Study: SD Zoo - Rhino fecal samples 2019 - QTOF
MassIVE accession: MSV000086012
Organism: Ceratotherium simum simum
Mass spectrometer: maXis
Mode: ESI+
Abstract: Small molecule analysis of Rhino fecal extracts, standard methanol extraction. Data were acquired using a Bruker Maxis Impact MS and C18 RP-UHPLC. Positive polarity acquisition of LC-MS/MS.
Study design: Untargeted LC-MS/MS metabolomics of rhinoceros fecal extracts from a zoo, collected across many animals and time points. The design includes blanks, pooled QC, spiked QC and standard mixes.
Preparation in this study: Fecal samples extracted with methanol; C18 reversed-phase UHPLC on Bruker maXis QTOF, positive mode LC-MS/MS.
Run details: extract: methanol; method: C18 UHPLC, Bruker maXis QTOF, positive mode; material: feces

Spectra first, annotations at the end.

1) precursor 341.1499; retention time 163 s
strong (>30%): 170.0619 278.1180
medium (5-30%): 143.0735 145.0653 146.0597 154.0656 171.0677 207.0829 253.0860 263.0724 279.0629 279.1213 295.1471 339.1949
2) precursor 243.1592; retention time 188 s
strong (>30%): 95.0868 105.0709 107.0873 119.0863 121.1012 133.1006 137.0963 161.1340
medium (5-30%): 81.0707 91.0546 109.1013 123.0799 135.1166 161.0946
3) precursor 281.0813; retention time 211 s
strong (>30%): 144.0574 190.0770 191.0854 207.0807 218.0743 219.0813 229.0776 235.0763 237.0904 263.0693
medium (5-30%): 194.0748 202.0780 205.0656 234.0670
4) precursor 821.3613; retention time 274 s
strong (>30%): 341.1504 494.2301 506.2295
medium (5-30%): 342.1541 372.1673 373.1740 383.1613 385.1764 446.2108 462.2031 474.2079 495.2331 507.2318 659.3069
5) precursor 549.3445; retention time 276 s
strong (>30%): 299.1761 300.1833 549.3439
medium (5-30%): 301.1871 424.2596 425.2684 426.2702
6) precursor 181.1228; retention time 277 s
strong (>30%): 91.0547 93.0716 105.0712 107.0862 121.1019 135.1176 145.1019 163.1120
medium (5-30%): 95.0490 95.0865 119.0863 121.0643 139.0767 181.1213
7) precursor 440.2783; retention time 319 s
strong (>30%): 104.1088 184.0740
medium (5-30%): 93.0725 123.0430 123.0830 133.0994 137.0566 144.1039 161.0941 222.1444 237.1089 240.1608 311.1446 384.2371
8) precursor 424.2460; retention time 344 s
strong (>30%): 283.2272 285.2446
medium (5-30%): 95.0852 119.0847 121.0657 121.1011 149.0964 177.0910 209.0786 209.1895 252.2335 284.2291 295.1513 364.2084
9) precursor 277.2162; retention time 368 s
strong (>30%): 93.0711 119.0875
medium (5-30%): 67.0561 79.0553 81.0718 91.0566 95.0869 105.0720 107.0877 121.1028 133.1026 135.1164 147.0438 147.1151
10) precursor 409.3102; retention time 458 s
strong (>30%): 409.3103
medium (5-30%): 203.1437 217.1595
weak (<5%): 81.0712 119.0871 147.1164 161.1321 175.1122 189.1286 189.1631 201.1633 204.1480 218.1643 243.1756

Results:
1 (341.1499): The ion is C19H21N2O4+.
2 (243.1592): The ion is C13H23O4+.
3 (281.0813): Likely formula C17H12O4 ([M+H]+, ion C17H13O4+). Likely class: Naphthalenes. (p = 1.00)
4 (821.3613): Likely formula C42H52N4O13 ([M+H]+, ion C42H53N4O13+). (p = 0.94).
Possible structures for C42H52N4O13 [M+H]+ (probability): C=CC1=C(C)C(CC2=NC(=C3c4[nH]c(Cc5[nH]c(C=O)c(C)c5CCOC5OC(CO)C(O)C(O)C5O)c(C)c4C(=O)C3C(=O)OC)C(CCC(=O)OC)C2C)NC1=O (in silico): 11%; not listed: 89%
5 (549.3445): Unknown.
6 (181.1228): Likely formula C11H16O2 ([M+H]+, ion C11H17O2+). (p = 0.98).
Possible structures for C11H16O2 [M+H]+ (probability): Dihydroactinidiolide, CC1(C)CCCC2(C)OC(=O)C=C12: 14%; not listed: 86%
7 (440.2783): [M+H]+ of LPC 12:0, C20H42NO7P (rule-based lipid annotation). Branching and the place of the chain on the backbone are not determined.
8 (424.2460): LPE 14:1, C19H38NO7P, [M+H]+; lysophosphatidylethanolamine by its class-specific fragments.
9 (277.2162): The ion is C18H29O2+. (p = 0.99)
10 (409.3102): Likely formula C28H40O2 ([M+H]+, ion C28H41O2+). (p = 0.91).
Possible structures for C28H40O2 [M+H]+ (probability): CC1CC(=O)CC2(C)C1CCC1(C)C2CC=C2C3=C(CCC(C)(C)C3=O)CCC21C: 7%; CC1(C)CC(=O)C2=C(C1)C1=CCC3C(C)(CCC4C(C)(C)C(=O)CCC43C)C1CC2: 7%; not listed: 86%
